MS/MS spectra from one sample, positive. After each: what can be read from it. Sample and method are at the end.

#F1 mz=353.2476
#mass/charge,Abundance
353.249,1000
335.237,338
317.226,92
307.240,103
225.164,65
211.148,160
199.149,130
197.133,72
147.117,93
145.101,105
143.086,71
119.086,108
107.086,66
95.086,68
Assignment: The ion is C24H33O2+. Likely class: Steroids and steroid derivatives. RT 331 s.
Assigned peaks: 353.249: precursor; 335.237: C24H31O+ loss of H2O; 317.226: C24H29+ loss of 2 H2O; 225.164: C17H21+; 211.148: C16H19+; 199.149: C15H19+; 197.133: C15H17+; 147.117: C11H15+; 145.101: C11H13+; 143.086: C11H11+; 119.086: C9H11+; 107.086: C8H11+; 95.086: C7H11+

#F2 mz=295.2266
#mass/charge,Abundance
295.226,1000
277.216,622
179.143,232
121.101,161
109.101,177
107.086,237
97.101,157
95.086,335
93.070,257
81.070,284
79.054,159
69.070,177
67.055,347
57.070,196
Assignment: The ion is C18H31O3+. RT 341 s.
Assigned peaks: 295.226: precursor; 277.216: C18H29O2+ loss of H2O; 179.143: C12H19O+; 121.101: C9H13+; 109.101: C8H13+; 107.086: C8H11+; 97.101: C7H13+; 95.086: C7H11+; 93.070: C7H9+; 81.070: C6H9+; 79.054: C6H7+; 69.070: C5H9+; 67.055: C5H7+; 57.070: C4H9+

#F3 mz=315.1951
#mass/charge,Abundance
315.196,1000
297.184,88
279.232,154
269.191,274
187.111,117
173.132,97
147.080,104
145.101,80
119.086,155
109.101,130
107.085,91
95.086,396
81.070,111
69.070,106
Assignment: The ion is C20H27O3+. Likely class: Prenol lipids. RT 343 s.
Assigned peaks: 315.196: precursor; 297.184: C20H25O2+ loss of H2O; 269.191: C19H25O+ loss of CH2O2; 187.111: C13H15O+; 173.132: C13H17+; 147.080: C10H11O+; 145.101: C11H13+; 119.086: C9H11+; 109.101: C8H13+; 107.085: C8H11+; 95.086: C7H11+; 81.070: C6H9+; 69.070: C5H9+

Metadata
Species: Mus musculus
Instrument: Q Exactive
Material: feces
Setting: normal light:dark cycle
Method: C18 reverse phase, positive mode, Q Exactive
Social defeat: SD
Treatment: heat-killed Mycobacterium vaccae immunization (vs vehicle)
Latitude and longitude as deposited: 40.10 N, 107.25 W
Strain: C57BL/6N
Time: day 62
Dataset: ONR Primary - Stool
